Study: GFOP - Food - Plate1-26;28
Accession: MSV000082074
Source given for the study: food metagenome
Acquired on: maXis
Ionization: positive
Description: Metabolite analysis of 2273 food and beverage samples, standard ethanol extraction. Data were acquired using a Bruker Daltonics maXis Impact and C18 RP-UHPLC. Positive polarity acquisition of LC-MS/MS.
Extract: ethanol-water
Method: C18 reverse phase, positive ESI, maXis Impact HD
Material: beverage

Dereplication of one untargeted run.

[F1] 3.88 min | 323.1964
- minor: 119.047 121.065 123.045 [C7H7O2+] 137.079 147.042
- moderate: 86.097 [C5H12N+] 151.075 [C9H11O2+] 193.087 [C11H13O3+] 210.111
- major: 136.075 [C8H10NO+]
Interpretation: C17H27N2O4+; most likely C17H26N2O4 as [M+H]+. No structure assigned. Estimated probability 0.98.
Possible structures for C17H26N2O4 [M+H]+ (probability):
- CCOC(=O)C(Cc1ccc(O)cc1)NC(=O)C(N)CC(C)C (in silico): 16%
- none of these: 84%

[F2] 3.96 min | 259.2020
- minor: 131.001 146.119 149.012 161.139 167.024
- moderate: 72.081 [C4H10N+]
- major: 86.097 [C5H12N+] 160.133 [C8H18NO2+]
Interpretation: C13H27N2O3+; most likely C13H26N2O3 as [M+H]+. No structure assigned. Class: Carboxylic acids and derivatives. Estimated probability 0.99.
Possible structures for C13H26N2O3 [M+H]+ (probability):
- CCOC(=O)C(NC(=O)C(N)C(C)C)C(C)CC (in silico): 13%
- none of these: 87%

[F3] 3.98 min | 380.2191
- minor: 119.049 [C8H7O+] 137.078 147.042 151.076 [C9H11O2+] 185.165 [C10H21N2O+]
- moderate: 86.097 [C5H12N+] 143.118 [C7H15N2O+] 193.086 [C11H13O3+] 210.113 [C11H16NO3+]
- major: 136.076 [C8H10NO+]
Interpretation: C19H30N3O5+; most likely C19H29N3O5 as [M+H]+. No structure assigned. Estimated probability 0.97.

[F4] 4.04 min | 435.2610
- minor: 130.103 158.081 [C7H12NO3+] 176.094 233.165 [C14H21N2O+]
- moderate: 120.081 [C8H10N+] 157.097 [C7H13N2O2+] 166.087 [C9H12NO2+] 279.169 [C15H23N2O3+]
- major: 86.097 [C5H12N+] 129.102 [C6H13N2O+]
Interpretation: C22H35N4O5+; most likely C22H34N4O5 as [M+H]+. No structure assigned. Class: Polypeptides. Estimated probability 0.95.
Possible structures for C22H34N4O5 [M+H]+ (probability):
- CC(C)CC(NC(=O)CNC(=O)C(N)C(C)C)C(=O)NC(Cc1ccccc1)C(=O)O (in silico): 14%
- none of these: 86%

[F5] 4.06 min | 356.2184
- minor: 145.105 187.145 198.133
- moderate: 84.045 [C4H6NO+] 129.065 [C5H9N2O2+] 132.101 [C6H14NO2+] 185.165 [C10H21N2O+]
- major: 86.097 [C5H12N+] 144.102 [C7H14NO2+] 197.129 [C10H17N2O2+]
Interpretation: The ion is C17H30N3O5+. Estimated probability 0.92.

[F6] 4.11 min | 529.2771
- minor: 70.066 [C4H8N+] 86.096 [C5H12N+] 155.117 [C8H15N2O+] 183.113 [C9H15N2O2+] 188.070 205.096 [C9H11N5O+•] 229.154 [C11H21N2O3+]
- moderate: 200.140 [C9H18N3O2+] 303.151
- major: 302.149 [C16H20N3O3+]
Interpretation: C26H37N6O6+; most likely C26H36N6O6 as [M+H]+. No structure assigned. Estimated probability 0.97.
Possible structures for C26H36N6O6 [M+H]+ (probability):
- CCC(C)C(NC(=O)C(N)CC(N)=O)C(=O)N1CCCC1C(=O)NC(Cc1c[nH]c2ccccc12)C(=O)O (in silico): 14%
- CC(C)CC(NC(=O)C(N)CC(N)=O)C(=O)N1CCCC1C(=O)NC(Cc1c[nH]c2ccccc12)C(=O)O (in silico): 4%
- none of these: 82%

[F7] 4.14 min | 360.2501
- minor: 101.070 [C4H9N2O+] 129.102 [C6H13N2O+] 174.130 187.145 289.131
- moderate: 86.097 [C5H12N+] 128.107 [C7H14NO+] 160.133 [C8H18NO2+] 163.074 [C8H9N3O+•]
- major: 173.128 [C8H17N2O2+]
Interpretation: C17H34N3O5+; most likely C17H33N3O5 as [M+H]+. No structure assigned. Class: Polypeptides. Estimated probability 0.96.

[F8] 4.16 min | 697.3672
- minor: 303.153 369.232 397.227
- moderate: 169.097 [C8H13N2O2+] 284.144 302.149 [C16H20N3O3+] 368.230 396.224 [C18H30N5O5+] 697.368 [precursor]
- major: 283.140 [C12H19N4O4+]
Interpretation: C34H49N8O8+; most likely C34H48N8O8 as [M+H]+. No structure assigned. Class: Polypeptides. Estimated probability 0.98.
Possible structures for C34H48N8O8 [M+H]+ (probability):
- CCC(C)C(NC(=O)C(CC(N)=O)NC(=O)C(C)NC(=O)C1CCCN1)C(=O)N1CCCC1C(=O)NC(Cc1c[nH]c2ccccc12)C(=O)O (in silico): 17%
- none of these: 83%

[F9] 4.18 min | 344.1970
- minor: 105.034 [C7H5O+] 143.073 144.081 [C10H10N+] 159.096 163.076 [C10H11O2+] 170.097 [C12H12N+] 185.107 [C12H13N2+]
- moderate: 141.103 [C7H13N2O+] 168.080 [C12H10N+]
- major: 158.096 [C11H12N+]
Interpretation: C19H26N3O3+; most likely C19H25N3O3 as [M+H]+. No structure assigned. Estimated probability 0.97.
Possible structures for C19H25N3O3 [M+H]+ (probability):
- CC(C)CC(NC(=O)C1Cc2c([nH]c3ccccc23)C(C)N1)C(=O)O (in silico): 8%
- CCC(C)C(NC(=O)C1Cc2c([nH]c3ccccc23)C(C)N1)C(=O)O (in silico): 5%
- none of these: 87%

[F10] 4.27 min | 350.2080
- minor: 72.081 [C4H10N+] 84.045 121.083 130.086 [C6H12NO2+] 158.081 [C7H12NO3+] 195.121 204.123 [C9H18NO4+]
- moderate: 129.102 [C6H13N2O+] 194.117 [C11H16NO2+]
- major: 120.081 [C8H10N+]
Interpretation: C18H28N3O4+; most likely C18H27N3O4 as [M+H]+. No structure assigned. Class: Carboxylic acids and derivatives. Estimated probability 0.97.
Possible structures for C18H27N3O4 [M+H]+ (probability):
- CCOC(=O)C(Cc1ccccc1)NC(=O)C(NC(=O)CN)C(C)C (in silico): 20%
- none of these: 80%

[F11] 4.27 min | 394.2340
- minor: 101.071 [C4H9N2O+] 121.084 129.104 174.131 195.118 201.125
- moderate: 128.107 [C7H14NO+]
- major: 120.081 [C8H10N+] 173.129 [C8H17N2O2+] 194.117 [C11H16NO2+]
Interpretation: C20H32N3O5+; most likely C20H31N3O5 as [M+H]+. No structure assigned. Estimated probability 0.99.

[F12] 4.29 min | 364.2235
- minor: 72.082 121.083 135.080 177.093 195.122
- moderate: 143.118 [C7H15N2O+]
- major: 120.081 [C8H10N+] 194.118 [C11H16NO2+]
Interpretation: C19H30N3O4+; most likely C19H29N3O4 as [M+H]+. No structure assigned. Estimated probability 1.00.

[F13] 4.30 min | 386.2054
- minor: 138.092 [C8H12NO+] 160.133 [C8H18NO2+] 166.092 215.141 [C13H20NaO+]
- moderate: 86.097 [C5H12N+] 141.101 155.119 [C8H15N2O+] 183.111 [C7H16N2NaO2+]
- major: 200.140 [C9H18N3O2+] 386.204 [precursor]
Interpretation: C19H29N3NaO4+; most likely C19H29N3O4 as [M+Na]+. No structure assigned. This ion alone may not settle the call. Estimated probability 0.93.

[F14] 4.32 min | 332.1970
- minor: 143.073 [C10H9N+•] 144.078 217.104 233.128 [C13H17N2O2+]
- moderate: 105.033 [C7H5O+] 132.081 [C9H10N+] 159.092 [C10H11N2+] 174.091 [C11H12NO+]
- major: 149.060 [C9H9O2+] 216.102 [C13H14NO2+]
Interpretation: C18H26N3O3+; most likely C18H25N3O3 as [M+H]+. No structure assigned. Class: Carboxylic acids and derivatives. Estimated probability 0.98.
Possible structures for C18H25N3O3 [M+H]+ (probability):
- CCOC(=O)C(Cc1c[nH]c2ccccc12)NC(=O)C(N)C(C)C (in silico): 22%
- none of these: 78%

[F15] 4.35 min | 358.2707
- minor: 105.035 128.107 [C7H14NO+] 245.189 [C17H25O+]
- moderate: 72.080 [C4H10N+] 160.132 163.076
- major: 86.096 [C5H12N+] 146.117 [C7H16NO2+] 173.128 [C8H17N2O2+] 185.165 [C10H21N2O+]
Interpretation: C18H36N3O4+; most likely C18H35N3O4 as [M+H]+. No structure assigned. Class: Polypeptides. Estimated probability 0.91.

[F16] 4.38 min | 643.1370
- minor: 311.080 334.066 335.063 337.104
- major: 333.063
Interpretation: The ion is C24H28N8NaO8S2+. Estimated probability 0.98.

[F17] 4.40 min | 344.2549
- minor: 87.101 105.033 [C7H5O+] 158.135 163.076 185.129 [C9H17N2O2+] 273.218 335.128
- major: 86.097 [C5H12N+] 157.134 [C8H17N2O+] 160.133 [C8H18NO2+]
Interpretation: C17H34N3O4+; most likely C17H33N3O4 as [M+H]+. No structure assigned. Class: Polypeptides. Estimated probability 0.99.

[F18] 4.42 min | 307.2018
- minor: 103.054 121.083 135.080 177.093
- moderate: 86.097 [C5H12N+] 194.118 [C11H16NO2+]
- major: 120.081 [C8H10N+]
Interpretation: C17H27N2O3+; most likely C17H26N2O3 as [M+H]+. No structure assigned. Class: Carboxylic acids and derivatives. Estimated probability 0.99.
Possible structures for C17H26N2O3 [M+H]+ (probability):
- CCOC(=O)C(Cc1ccccc1)NC(=O)C(N)CC(C)C: 7%
- CCOC(=O)C(Cc1ccccc1)NC(=O)C(N)C(C)CC (in silico): 6%
- none of these: 87%

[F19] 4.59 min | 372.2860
- minor: 72.082 87.100 149.010 200.184 221.036 227.176 [C12H23N2O2+] 259.200
- moderate: 199.180 [C11H23N2O+]
- major: 86.097 [C5H12N+] 146.117 [C7H16NO2+]
Interpretation: C19H38N3O4+; most likely C19H37N3O4 as [M+H]+. No structure assigned. Estimated probability 0.97.

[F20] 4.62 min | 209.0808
- minor: 107.048 [C7H7O+] 123.022 136.048 146.030 164.042
- moderate: 89.039 [C7H5+] 117.033 [C8H5O+] 145.029 [C9H5O2+]
- major: 135.044 [C8H7O2+] 163.039 [C9H7O3+]
Interpretation: [M+H]+ of C11H12O4. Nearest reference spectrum Ethyl caffeate, O(CC)C(=O)C=Cc1ccc(O)c(O)c1; the fit is partial, so an isomer is as likely.

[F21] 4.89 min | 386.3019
- minor: 87.101 161.137 200.181 227.176 [C12H23N2O2+] 273.216
- moderate: 160.133 [C8H18NO2+]
- major: 86.097 [C5H12N+] 199.180 [C11H23N2O+]
Interpretation: C20H40N3O4+; most likely C20H39N3O4 as [M+H]+. No structure assigned. Class: Polypeptides. Estimated probability 0.98.

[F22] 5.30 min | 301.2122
- minor: 95.086 [C7H11+] 129.065 131.051 172.169 [C10H22NO+ from *NC(=O)CCCCCCCCC]
- moderate: 84.045 [C4H6NO+] 147.076 [C5H11N2O3+ from *NC(CCC(N)=O)C(=O)O]
- major: 130.050 [C5H8NO3+ from *C(CCC(N)=O)C(=O)O]
Interpretation: C15H28N2O4, seen as [M+H]+. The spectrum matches Gln-C10:0, CCCCCCCCCC(=O)NC(CCC(N)=O)C(=O)O (MSI level 2).

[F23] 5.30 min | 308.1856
- minor: 91.055 [C7H7+ benzyl/tropylium] 119.050 131.002 137.079 147.042 149.013
- moderate: 123.043 [C7H7O2+] 165.055 [C9H9O3+ from *C(Cc1ccc(O)cc1)C(=O)O] 182.080 [C9H12NO3+ from *NC(Cc1ccc(O)cc1)C(=O)O]
- major: 136.076 [C8H10NO+ tyrosine immonium]
Interpretation: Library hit: Tyr-C8:0; C17H25NO4; [M+H]+; C(CC)CCCCC(=O)NC(Cc1ccc(O)cc1)C(=O)O. Compound class: Organic acids and derivatives / Carboxylic acids and derivatives.

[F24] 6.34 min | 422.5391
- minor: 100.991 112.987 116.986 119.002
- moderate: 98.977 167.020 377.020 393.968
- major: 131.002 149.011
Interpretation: No annotation.

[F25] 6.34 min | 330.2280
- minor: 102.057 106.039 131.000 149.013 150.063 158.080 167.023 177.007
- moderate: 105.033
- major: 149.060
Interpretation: No annotation.

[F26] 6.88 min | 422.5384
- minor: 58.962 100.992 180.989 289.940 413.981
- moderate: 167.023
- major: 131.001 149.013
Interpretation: No annotation.

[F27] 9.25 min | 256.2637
- minor: 69.071 70.065 [C4H8N+] 71.083 83.086 [C6H11+] 84.081 [C5H10N+] 95.085 [C7H11+] 97.104 98.094
- moderate: 238.253 [C16H32N+]
- major: 256.264 [precursor]
Interpretation: The ion is C16H34NO+. Possibly formed in the source. Estimated probability 1.00.
